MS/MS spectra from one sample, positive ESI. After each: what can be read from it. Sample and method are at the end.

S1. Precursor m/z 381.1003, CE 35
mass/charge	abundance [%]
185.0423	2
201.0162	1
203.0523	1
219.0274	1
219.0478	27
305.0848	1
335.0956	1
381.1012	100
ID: [M+Na]+, C12H22O12, O=C(O)C(O)C(O)C(OC1OC(CO)C(O)C(O)C1O)C(O)CO, Lactobionic acid [level 2] Regioisomers cannot be ruled out by MS2. Belongs to Lipids and lipid-like molecules / Fatty Acyls. Elutes at 74 s.
Peaks:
  381.1012 = C12H22NaO12+ (precursor)
  335.0956 = C11H20NaO10+ (CH2O2 lost)
  305.0848 = C10H18NaO9+ (C2H4O3 lost)
  219.0478 = C6H12NaO7+
  203.0523 = C6H12NaO6+
  185.0423 = C6H10NaO5+

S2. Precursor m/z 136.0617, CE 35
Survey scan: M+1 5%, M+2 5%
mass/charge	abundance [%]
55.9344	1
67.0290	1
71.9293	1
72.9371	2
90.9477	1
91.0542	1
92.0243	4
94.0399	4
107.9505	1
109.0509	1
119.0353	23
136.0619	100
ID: [M+H]+, C5H5N5, Nc1ncnc2[nH]cnc12, Adenine [level 2]. Class: Organoheterocyclic compounds > Imidazopyrimidines. Elutes at 70 s.
Peaks:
  136.0619 = C5H6N5+ (precursor)
  119.0353 = C5H3N4+ (NH3 lost)
  109.0509 = C4H5N4+ (HCN lost)
  94.0399 = C4H4N3+ (CH2N2 lost)
  92.0243 = C4H2N3+ (CH4N2 lost)
  67.0290 = C3H3N2+ (C2H3N3 lost)

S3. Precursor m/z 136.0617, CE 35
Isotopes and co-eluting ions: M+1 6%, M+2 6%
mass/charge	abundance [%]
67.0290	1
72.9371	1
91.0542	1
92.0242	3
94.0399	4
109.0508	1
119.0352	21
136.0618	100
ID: Neutral formula C5H5N5 ([M+H]+); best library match Adenine, SMILES Nc1ncnc2[nH]cnc12. Belongs to Organoheterocyclic compounds > Imidazopyrimidines. Elutes at 66 s.
Peaks:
  136.0618 = C5H6N5+ (precursor)
  119.0352 = C5H3N4+ (NH3 lost)
  109.0508 = C4H5N4+ (HCN lost)
  94.0399 = C4H4N3+ (CH2N2 lost)
  92.0242 = C4H2N3+ (CH4N2 lost)
  67.0290 = C3H3N2+ (C2H3N3 lost)

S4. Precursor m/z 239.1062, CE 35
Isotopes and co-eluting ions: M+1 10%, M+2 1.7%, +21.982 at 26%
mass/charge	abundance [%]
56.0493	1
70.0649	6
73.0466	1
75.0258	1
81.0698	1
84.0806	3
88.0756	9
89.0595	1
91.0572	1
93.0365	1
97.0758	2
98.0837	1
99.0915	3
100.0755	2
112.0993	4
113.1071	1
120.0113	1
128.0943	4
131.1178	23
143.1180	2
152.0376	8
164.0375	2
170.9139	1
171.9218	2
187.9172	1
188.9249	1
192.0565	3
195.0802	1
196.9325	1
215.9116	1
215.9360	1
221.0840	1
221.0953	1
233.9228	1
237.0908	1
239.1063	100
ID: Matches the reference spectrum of 4-(2-Hydroxyethyl)-1-piperazineethanesulfonic acid. Formula C8H18N2O4S, ion [M+H]+, structure O=S(=O)(O)CCN1CCN(CCO)CC1. Compound class: Organoheterocyclic compounds / Diazinanes. Elutes at 72 s.
Peaks:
  239.1063 = C8H19N2O4S+ (precursor)
  221.0953 = C8H17N2O3S+ (H2O lost)
  195.0802 = C6H15N2O3S+ (C2H4O lost)
  164.0375 = C5H10NO3S+ (C3H9NO lost)
  152.0376 = C4H10NO3S+ (C4H9NO lost)
  143.1180 = C7H15N2O+ from *CN1CCN(CCO)CC1
  131.1178 = C6H15N2O+ from *N1CCN(CCO)CC1
  100.0755 = C5H10NO+
  99.0915 = C5H11N2+
  97.0758 = C5H9N2+
  88.0756 = C4H10NO+
  84.0806 = C5H10N+
  70.0649 = C4H8N+

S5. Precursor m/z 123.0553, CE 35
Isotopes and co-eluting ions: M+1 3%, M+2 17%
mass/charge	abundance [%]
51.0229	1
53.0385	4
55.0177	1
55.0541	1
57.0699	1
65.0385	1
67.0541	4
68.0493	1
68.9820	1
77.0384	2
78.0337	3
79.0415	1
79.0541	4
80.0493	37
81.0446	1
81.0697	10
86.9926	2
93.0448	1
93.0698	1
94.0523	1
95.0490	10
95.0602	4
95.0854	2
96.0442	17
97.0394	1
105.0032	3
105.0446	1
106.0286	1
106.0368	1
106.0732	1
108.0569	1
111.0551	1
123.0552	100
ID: C6H6N2O, [M+H]+: Nicotinamide or an isomer (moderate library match). NC(=O)c1cccnc1 Ambiguous: Isonicotinamide (NC(=O)c1ccncc1) fits too. Class: Organoheterocyclic compounds > Pyridines and derivatives. Elutes at 73 s.
Peaks:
  123.0552 = C6H7N2O+ (precursor)
  106.0286 = C6H4NO+ (NH3 lost)
  105.0446 = C6H5N2+ (H2O lost)
  96.0442 = C5H6NO+ (HCN lost)
  80.0493 = C5H6N+ (HNCO lost)
  78.0337 = C5H4N+ (CH3NO lost)
  68.0493 = C4H6N+ (C2HNO lost)
  53.0385 = C4H5+ (C2H2N2O lost)

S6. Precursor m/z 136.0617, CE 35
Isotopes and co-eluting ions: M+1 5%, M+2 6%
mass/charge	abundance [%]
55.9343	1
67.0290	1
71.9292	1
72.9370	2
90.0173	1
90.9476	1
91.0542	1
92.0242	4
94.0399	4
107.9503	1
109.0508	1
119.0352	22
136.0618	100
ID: Neutral formula C5H5N5 ([M+H]+); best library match Adenine, SMILES Nc1ncnc2[nH]cnc12. Class: Organoheterocyclic compounds > Imidazopyrimidines. Elutes at 73 s.
Peaks:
  136.0618 = C5H6N5+ (precursor)
  119.0352 = C5H3N4+ (NH3 lost)
  109.0508 = C4H5N4+ (HCN lost)
  94.0399 = C4H4N3+ (CH2N2 lost)
  92.0242 = C4H2N3+ (CH4N2 lost)
  67.0290 = C3H3N2+ (C2H3N3 lost)

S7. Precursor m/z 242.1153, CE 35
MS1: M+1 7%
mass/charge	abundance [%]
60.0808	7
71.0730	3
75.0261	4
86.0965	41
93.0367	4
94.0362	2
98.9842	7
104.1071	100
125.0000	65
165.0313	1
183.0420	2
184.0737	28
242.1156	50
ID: The ion is C8H21NO5P+. Elutes at 73 s.
Peaks:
  242.1156 = C8H21NO5P+ (precursor)
  184.0737 = C5H15NO4P+ (C3H6O lost)
  125.0000 = C2H6O4P+
  104.1071 = C5H14NO+
  98.9842 = H4O4P+
  86.0965 = C5H12N+
  60.0808 = C3H10N+
Structure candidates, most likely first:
  C[N+](C)(C)CCOP(=O)(O)OCCCO as [M+H]+: 17%
  CC(O)COP(=O)([O-])OCC[N+](C)(C)C as [M+H]+ (in silico): 10%
  CC(CO)OP(=O)([O-])OCC[N+](C)(C)C as [M+H]+ (in silico): 5%
  something else: 68%

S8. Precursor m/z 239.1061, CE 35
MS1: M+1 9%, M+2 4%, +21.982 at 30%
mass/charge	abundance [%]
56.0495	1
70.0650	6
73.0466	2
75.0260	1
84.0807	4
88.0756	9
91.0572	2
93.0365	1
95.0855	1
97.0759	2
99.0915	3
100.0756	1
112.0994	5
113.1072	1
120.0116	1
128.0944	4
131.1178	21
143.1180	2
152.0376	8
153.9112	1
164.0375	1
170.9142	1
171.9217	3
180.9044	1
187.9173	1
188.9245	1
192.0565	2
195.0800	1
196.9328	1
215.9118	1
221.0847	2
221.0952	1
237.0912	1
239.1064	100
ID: Formula C8H18N2O4S, ion [M+H]+. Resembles 4-(2-Hydroxyethyl)-1-piperazineethanesulfonic acid (O=S(=O)(O)CCN1CCN(CCO)CC1) but not peak for peak; possibly an isomer. Class: Organoheterocyclic compounds > Diazinanes. Elutes at 68 s.
Peaks:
  239.1064 = C8H19N2O4S+ (precursor)
  221.0952 = C8H17N2O3S+ (H2O lost)
  195.0800 = C6H15N2O3S+ (C2H4O lost)
  164.0375 = C5H10NO3S+ (C3H9NO lost)
  152.0376 = C4H10NO3S+ (C4H9NO lost)
  143.1180 = C7H15N2O+ (CH4O3S lost)
  131.1178 = C6H15N2O+
  100.0756 = C5H10NO+
  99.0915 = C5H11N2+
  97.0759 = C5H9N2+
  88.0756 = C4H10NO+
  84.0807 = C5H10N+
  70.0650 = C4H8N+

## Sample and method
Sample origin: Homo sapiens
Acquired on: Thermo Orbitrap Fusion Lumos Tribrid
Material: pre-infusion CD19 CAR-T cells
Method: reversed-phase positive mode
Clinical group: leukemia
This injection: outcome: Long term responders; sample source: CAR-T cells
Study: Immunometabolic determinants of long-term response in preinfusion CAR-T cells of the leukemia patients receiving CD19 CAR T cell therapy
